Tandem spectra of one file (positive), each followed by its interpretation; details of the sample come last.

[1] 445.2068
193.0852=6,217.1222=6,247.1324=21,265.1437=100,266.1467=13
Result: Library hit: O1C(CO)C(O)C(O)C(O)C1OC1CC2(C)COC(C)(C1)C2(O)C=CC(C)=CC(=O)O; C21H32O10; [M+H]+. Isomers are not excluded. Class: Lipids and lipid-like molecules > Prenol lipids. Observed at 2.3 min.
Annotated peaks: 193.0852 = C11H13O3+; 217.1222 = C14H17O2+; 247.1324 = C15H19O3+; 265.1437 = C15H21O4+

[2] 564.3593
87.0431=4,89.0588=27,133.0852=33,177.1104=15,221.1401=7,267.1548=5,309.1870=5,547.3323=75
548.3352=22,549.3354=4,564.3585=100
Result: Formula C24H50O13, ion [M+NH4]+. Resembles dodecaethylene glycol (OCCOCCOCCOCCOCCOCCOCCOCCOCCOCCOCCOCCO) but not peak for peak; possibly an isomer. Class: Organic oxygen compounds / Organooxygen compounds. Observed at 2.7 min.
Annotated peaks: 87.0431 = C4H7O2+; 89.0588 = C4H9O2+; 133.0852 = C6H13O3+; 547.3323 = C24H51O13+ (NH3 lost); 564.3585 = C24H54NO13+ precursor

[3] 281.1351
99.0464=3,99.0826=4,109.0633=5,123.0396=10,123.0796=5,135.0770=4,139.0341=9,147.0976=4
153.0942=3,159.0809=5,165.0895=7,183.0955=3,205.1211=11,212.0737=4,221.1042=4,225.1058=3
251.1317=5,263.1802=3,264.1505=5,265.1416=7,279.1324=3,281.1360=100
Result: No annotation. Observed at 2.6 min.

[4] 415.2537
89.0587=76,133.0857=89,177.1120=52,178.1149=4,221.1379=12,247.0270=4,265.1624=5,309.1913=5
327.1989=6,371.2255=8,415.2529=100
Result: Nonaethylene glycol, C18H38O10, [M+H]+, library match (level 2). SMILES OCCOCCOCCOCCOCCOCCOCCOCCOCCO. Compound class: Organic oxygen compounds > Organooxygen compounds. Observed at 2.4 min.
Annotated peaks: 89.0587 = C4H9O2+; 133.0857 = C6H13O3+; 177.1120 = C8H17O4+; 221.1379 = C10H21O5+; 309.1913 = C14H29O7+; 327.1989 = C14H31O8+ (C4H8O2 lost); 371.2255 = C16H35O9+ (C2H4O lost); 415.2529 = C18H39O10+ precursor

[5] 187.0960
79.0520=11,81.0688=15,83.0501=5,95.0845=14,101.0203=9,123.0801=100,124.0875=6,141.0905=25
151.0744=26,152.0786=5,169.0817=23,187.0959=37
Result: Likely formula C9H14O4 ([M+H]+, ion C9H15O4+). Observed at 2.1 min.
Annotated peaks: 81.0688 = C6H9+; 95.0845 = C7H11+ (C2H4O4 lost); 123.0801 = C8H11O+ (CH2O2 + H2O lost); 141.0905 = C8H13O2+ (CH2O2 lost); 151.0744 = C9H11O2+ (2 H2O lost); 187.0959 = C9H15O4+ precursor

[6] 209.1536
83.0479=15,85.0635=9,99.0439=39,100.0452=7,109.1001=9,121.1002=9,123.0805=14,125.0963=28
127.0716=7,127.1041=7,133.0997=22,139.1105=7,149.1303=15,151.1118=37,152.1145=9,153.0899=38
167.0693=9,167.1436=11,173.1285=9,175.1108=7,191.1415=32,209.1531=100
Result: Composition C13H21O2+; not identified further. Observed at 2.5 min.
Annotated peaks: 83.0479 = C5H7O+; 99.0439 = C5H7O2+; 109.1001 = C8H13+; 121.1002 = C9H13+ (C4H8O2 lost); 123.0805 = C8H11O+ (C5H10O lost); 125.0963 = C8H13O+ (C5H8O lost); 139.1105 = C9H15O+ (C4H6O lost); 151.1118 = C10H15O+ (C3H6O lost); 153.0899 = C9H13O2+ (C4H8 lost); 175.1108 = C12H15O+ (CH6O lost); 191.1415 = C13H19O+ (H2O lost); 209.1531 = C13H21O2+ precursor
Ranked candidates for C13H20O2 [M+H]+: CC(=O)C=CC12OC1(C)CCCC2(C)C, p=0.47; Nectriatone C, CC(=O)C=CC1(C)C(C)CCC(=O)C1C, p=0.05; C=C(C)C1CCC(C)(O)C1C=CC(C)=O, p=0.03; other, p=0.45

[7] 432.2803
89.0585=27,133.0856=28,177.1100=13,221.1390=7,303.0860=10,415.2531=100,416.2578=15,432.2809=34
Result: Composition C18H42NO10+; not identified further. Another ion of the same compound would help confirm this. Observed at 2.4 min.
Annotated peaks: 89.0585 = C4H9O2+; 133.0856 = C6H13O3+; 415.2531 = C18H39O10+ (NH3 lost); 432.2809 = C18H42NO10+ precursor

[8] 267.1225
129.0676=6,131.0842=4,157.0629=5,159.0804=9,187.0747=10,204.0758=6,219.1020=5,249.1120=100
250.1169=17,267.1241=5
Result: Likely formula C14H18O5 ([M+H]+, ion C14H19O5+). Observed at 2.5 min.
Annotated peaks: 131.0842 = C10H11+; 159.0804 = C11H11O+; 187.0747 = C12H11O2+ (C2H8O3 lost); 249.1120 = C14H17O4+ (H2O lost); 267.1241 = C14H19O5+ precursor

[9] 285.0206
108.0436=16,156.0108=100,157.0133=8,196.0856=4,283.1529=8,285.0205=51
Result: Sulfachloropyridazine, C10H9ClN4O2S, [M+H]+, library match (level 2). SMILES Nc1ccc(S(=O)(=O)Nc2ccc(Cl)nn2)cc1 Could also be Sulfaclozine (Nc1ccc(S(=O)(=O)Nc2cncc(Cl)n2)cc1). Compound class: Benzene and substituted derivatives. Observed at 2.5 min.
Annotated peaks: 108.0436 = C6H6NO+; 156.0108 = C6H6NO2S+; 285.0205 = C10H10ClN4O2S+ precursor

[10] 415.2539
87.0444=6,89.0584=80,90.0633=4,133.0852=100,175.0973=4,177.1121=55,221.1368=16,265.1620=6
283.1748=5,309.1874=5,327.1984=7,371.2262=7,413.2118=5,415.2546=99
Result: [M+H]+ of Nonaethylene glycol (C18H38O10); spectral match. OCCOCCOCCOCCOCCOCCOCCOCCOCCO. Class: Organic oxygen compounds / Organooxygen compounds. Possibly an in-source product of scan 7. Observed at 2.4 min.
Annotated peaks: 87.0444 = C4H7O2+; 89.0584 = C4H9O2+; 133.0852 = C6H13O3+; 177.1121 = C8H17O4+; 221.1368 = C10H21O5+; 283.1748 = C12H27O7+; 371.2262 = C16H35O9+ (C2H4O lost); 415.2546 = C18H39O10+ precursor

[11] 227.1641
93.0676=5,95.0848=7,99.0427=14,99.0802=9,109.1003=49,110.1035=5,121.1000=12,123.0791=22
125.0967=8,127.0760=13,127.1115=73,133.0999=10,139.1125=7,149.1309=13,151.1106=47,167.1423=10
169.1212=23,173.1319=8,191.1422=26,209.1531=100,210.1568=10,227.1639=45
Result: Likely formula C13H22O3 ([M+H]+, ion C13H23O3+). Observed at 2.7 min.
Annotated peaks: 95.0848 = C7H11+; 99.0802 = C6H11O+; 109.1003 = C8H13+; 121.1000 = C9H13+; 123.0791 = C8H11O+; 127.1115 = C8H15O+; 133.0999 = C10H13+ (C3H10O3 lost); 151.1106 = C10H15O+ (C3H8O2 lost); 167.1423 = C11H19O+ (C2H4O2 lost); 169.1212 = C10H17O2+ (C3H6O lost); 173.1319 = C13H17+ (3 H2O lost); 191.1422 = C13H19O+ (2 H2O lost); 209.1531 = C13H21O2+ (H2O lost); 227.1639 = C13H23O3+ precursor
Ranked candidates for C13H22O3 [M+H]+: 6,6-dimethyl-2,5,10-undecanetrione, CC(=O)CCCC(C)(C)C(=O)CCC(C)=O, p=0.19; other, p=0.81

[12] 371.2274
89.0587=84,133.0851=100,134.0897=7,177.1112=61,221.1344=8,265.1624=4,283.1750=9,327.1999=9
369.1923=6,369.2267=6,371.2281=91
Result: Composition C16H35O9+; not identified further. Likely class: Organooxygen compounds. Observed at 2.2 min.
Annotated peaks: 89.0587 = C4H9O2+; 133.0851 = C6H13O3+; 177.1112 = C8H17O4+; 283.1750 = C12H27O7+ (C4H8O2 lost); 327.1999 = C14H31O8+ (C2H4O lost); 371.2281 = C16H35O9+ precursor

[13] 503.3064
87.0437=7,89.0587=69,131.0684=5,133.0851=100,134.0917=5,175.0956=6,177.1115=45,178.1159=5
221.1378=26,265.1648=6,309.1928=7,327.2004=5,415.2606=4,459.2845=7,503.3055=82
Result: Level 3: C22H46O12 | [M+H]+ | undecaethylene glycol or isomer | OCCOCCOCCOCCOCCOCCOCCOCCOCCOCCOCCO. Belongs to Organooxygen compounds. Observed at 2.6 min.
Annotated peaks: 87.0437 = C4H7O2+; 89.0587 = C4H9O2+; 133.0851 = C6H13O3+; 175.0956 = C8H15O4+; 177.1115 = C8H17O4+; 221.1378 = C10H21O5+; 265.1648 = C12H25O6+; 327.2004 = C14H31O8+; 503.3055 = C22H47O12+ precursor

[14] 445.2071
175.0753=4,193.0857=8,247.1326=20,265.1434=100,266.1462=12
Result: [M+H]+ of C21H32O10; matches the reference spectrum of CC(C=CC1(O)C2(C)COC1(C)CC(OC1OC(CO)C(O)C(O)C1O)C2)=CC(=O)O. No standard was run, so an isomer is possible. Class: Lipids and lipid-like molecules / Prenol lipids. Observed at 2.3 min.
Annotated peaks: 193.0857 = C11H13O3+; 247.1326 = C15H19O3+; 265.1434 = C15H21O4+

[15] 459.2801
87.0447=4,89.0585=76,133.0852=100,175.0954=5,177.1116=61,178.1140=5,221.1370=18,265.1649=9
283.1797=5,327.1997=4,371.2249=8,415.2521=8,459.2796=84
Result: [M+H]+ of decaethylene glycol (C20H42O11); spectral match. OCCOCCOCCOCCOCCOCCOCCOCCOCCOCCO. (Organic oxygen compounds / Organooxygen compounds). Observed at 2.5 min.
Annotated peaks: 87.0447 = C4H7O2+; 89.0585 = C4H9O2+; 133.0852 = C6H13O3+; 175.0954 = C8H15O4+; 177.1116 = C8H17O4+; 221.1370 = C10H21O5+; 265.1649 = C12H25O6+; 327.1997 = C14H31O8+; 371.2249 = C16H35O9+ (C4H8O2 lost); 415.2521 = C18H39O10+ (C2H4O lost); 459.2796 = C20H43O11+ precursor

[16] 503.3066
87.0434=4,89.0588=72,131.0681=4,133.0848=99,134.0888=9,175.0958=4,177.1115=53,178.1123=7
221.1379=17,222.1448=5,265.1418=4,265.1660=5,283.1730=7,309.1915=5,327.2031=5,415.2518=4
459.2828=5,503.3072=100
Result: Tentative: undecaethylene glycol (C22H46O12, [M+H]+), OCCOCCOCCOCCOCCOCCOCCOCCOCCOCCOCCO, or a close isomer. Compound class: Organic oxygen compounds / Organooxygen compounds. Observed at 2.6 min.
Annotated peaks: 87.0434 = C4H7O2+; 89.0588 = C4H9O2+; 133.0848 = C6H13O3+; 175.0958 = C8H15O4+; 177.1115 = C8H17O4+; 221.1379 = C10H21O5+; 283.1730 = C12H27O7+; 503.3072 = C22H47O12+ precursor

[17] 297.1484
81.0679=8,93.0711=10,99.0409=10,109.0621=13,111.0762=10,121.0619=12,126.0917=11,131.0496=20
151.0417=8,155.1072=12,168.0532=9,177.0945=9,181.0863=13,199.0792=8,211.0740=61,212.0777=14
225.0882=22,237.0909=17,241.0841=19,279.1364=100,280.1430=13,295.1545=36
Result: Composition C19H21O3+; not identified further. Observed at 2.6 min.
Annotated peaks: 131.0496 = C9H7O+; 155.1072 = C9H15O2+; 181.0863 = C10H13O3+; 211.0740 = C14H11O2+ (C5H10O lost); 237.0909 = C16H13O2+ (C3H8O lost); 241.0841 = C15H13O3+ (C4H8 lost); 279.1364 = C19H19O2+ (H2O lost)
Ranked candidates for C19H20O3 [M+H]+: Cryptotanshinone, CC1COC2=C1C(=O)C(=O)c1c2ccc2c1CCCC2(C)C, p=0.26; acerogenin E, O=C1CCCCc2ccc(O)c(c2)-c2cc(ccc2O)CC1, p=0.04; other, p=0.70

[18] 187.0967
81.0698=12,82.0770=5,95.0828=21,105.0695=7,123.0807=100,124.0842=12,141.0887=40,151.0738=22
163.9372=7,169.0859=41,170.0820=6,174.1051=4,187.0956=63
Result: Likely formula C9H14O4 ([M+H]+, ion C9H15O4+). Observed at 2.1 min.
Annotated peaks: 81.0698 = C6H9+; 105.0695 = C8H9+ (CH6O4 lost); 123.0807 = C8H11O+ (CH2O2 + H2O lost); 169.0859 = C9H13O3+ (H2O lost); 187.0956 = C9H15O4+ precursor
Ranked candidates for C9H14O4 [M+H]+: 3-(7-oxooxepan-2-yl)propanoic acid, O=C(O)CCC1CCCCC(=O)O1, p=0.06; other, p=0.94

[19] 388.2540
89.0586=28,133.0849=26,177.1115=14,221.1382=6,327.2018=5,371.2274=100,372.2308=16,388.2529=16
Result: Octaethylene glycol, OCCOCCOCCOCCOCCOCCOCCOCCO; C16H34O9, [M+NH4]+. No standard was run. Likely class: Organooxygen compounds. Observed at 2.2 min.
Annotated peaks: 89.0586 = C4H9O2+; 133.0849 = C6H13O3+; 177.1115 = C8H17O4+; 327.2018 = C14H31O8+ (C2H7NO lost); 371.2274 = C16H35O9+ (NH3 lost); 388.2529 = C16H38NO9+ precursor
Ranked candidates for C16H34O9 [M+NH4]+: Octaethylene glycol, OCCOCCOCCOCCOCCOCCOCCOCCO, p=0.91; other, p=0.09

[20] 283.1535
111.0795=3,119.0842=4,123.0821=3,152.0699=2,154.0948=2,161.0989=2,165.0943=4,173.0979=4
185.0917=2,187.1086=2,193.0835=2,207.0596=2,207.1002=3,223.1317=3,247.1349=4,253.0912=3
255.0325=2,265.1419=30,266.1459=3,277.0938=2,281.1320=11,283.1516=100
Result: Composition C15H23O5+; not identified further. Observed at 2.3 min.
Annotated peaks: 111.0795 = C7H11O+; 119.0842 = C9H11+; 207.1002 = C12H15O3+ (C3H8O2 lost); 223.1317 = C13H19O3+ (C2H4O2 lost); 265.1419 = C15H21O4+ (H2O lost); 283.1516 = C15H23O5+ precursor

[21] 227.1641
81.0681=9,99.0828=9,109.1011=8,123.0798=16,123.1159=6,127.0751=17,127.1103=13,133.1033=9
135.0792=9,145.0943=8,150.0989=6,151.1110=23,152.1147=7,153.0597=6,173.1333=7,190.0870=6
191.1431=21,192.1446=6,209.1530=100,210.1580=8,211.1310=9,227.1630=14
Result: Likely formula C13H22O3 ([M+H]+, ion C13H23O3+). Observed at 2.6 min.
Annotated peaks: 109.1011 = C8H13+; 123.0798 = C8H11O+; 123.1159 = C9H15+; 127.0751 = C7H11O2+; 151.1110 = C10H15O+ (C3H8O2 lost); 191.1431 = C13H19O+ (2 H2O lost); 209.1530 = C13H21O2+ (H2O lost); 227.1630 = C13H23O3+ precursor

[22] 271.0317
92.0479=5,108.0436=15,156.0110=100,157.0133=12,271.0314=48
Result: C9H10N4O2S2, seen as [M+H]+. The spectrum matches sulfamethizole, Cc1nnc(NS(=O)(=O)c2ccc(N)cc2)s1 (MSI level 2). (Benzene and substituted derivatives). Observed at 2.1 min.
Annotated peaks: 108.0436 = C6H6NO+; 156.0110 = C6H6NO2S+; 271.0314 = C9H11N4O2S2+ precursor

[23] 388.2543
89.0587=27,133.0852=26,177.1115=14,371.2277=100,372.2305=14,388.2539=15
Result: Octaethylene glycol, OCCOCCOCCOCCOCCOCCOCCOCCO; C16H34O9, [M+NH4]+. No standard was run. Likely class: Organooxygen compounds. Observed at 2.3 min.
Annotated peaks: 89.0587 = C4H9O2+; 133.0852 = C6H13O3+; 177.1115 = C8H17O4+; 371.2277 = C16H35O9+ (NH3 lost); 388.2539 = C16H38NO9+ precursor
Ranked candidates for C16H34O9 [M+NH4]+: Octaethylene glycol, OCCOCCOCCOCCOCCOCCOCCOCCO, p=0.90; other, p=0.10

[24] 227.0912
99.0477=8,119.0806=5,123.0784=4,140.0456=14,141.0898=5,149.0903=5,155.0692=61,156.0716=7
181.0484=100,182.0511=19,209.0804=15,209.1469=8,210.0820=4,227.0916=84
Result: Likely formula C11H14O5 ([M+H]+, ion C11H15O5+). Likely class: Organooxygen compounds. Observed at 2.1 min.
Annotated peaks: 140.0456 = C7H8O3+•; 141.0898 = C8H13O2+ (C3H2O3 lost); 155.0692 = C8H11O3+ (C3H4O2 lost); 181.0484 = C9H9O4+ (C2H6O lost); 209.0804 = C11H13O4+ (H2O lost); 227.0916 = C11H15O5+ precursor
Ranked candidates for C11H14O5 [M+H]+: COc1cc(C(=O)CCO)cc(OC)c1O, p=0.33; 3-hydroxy-1-(2-hydroxy-4,5-dimethoxyphenyl)propan-1-one, COc1cc(O)c(C(=O)CCO)cc1OC, p=0.15; 3-hydroxy-1-(3-hydroxy-4,5-dimethoxyphenyl)propan-1-one, COc1cc(C(=O)CCO)cc(O)c1OC, p=0.06; 3-hydroxy-1-(2-hydroxy-4,6-dimethoxyphenyl)propan-1-one, COc1cc(O)c(C(=O)CCO)c(OC)c1, p=0.03; other, p=0.43

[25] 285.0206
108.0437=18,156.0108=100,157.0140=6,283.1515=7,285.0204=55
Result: Sulfachloropyridazine, Nc1ccc(S(=O)(=O)Nc2ccc(Cl)nn2)cc1; C10H9ClN4O2S, [M+H]+. No standard was run. Likely class: Benzene and substituted derivatives. Observed at 2.5 min.
Annotated peaks: 108.0437 = C6H6NO+; 156.0108 = C6H6NO2S+; 285.0204 = C10H10ClN4O2S+ precursor
Ranked candidates for C10H9ClN4O2S [M+H]+: Sulfachloropyridazine, Nc1ccc(S(=O)(=O)Nc2ccc(Cl)nn2)cc1, p=0.90; Sulfaclozine, Nc1ccc(S(=O)(=O)Nc2cncc(Cl)n2)cc1, p=0.04; other, p=0.06
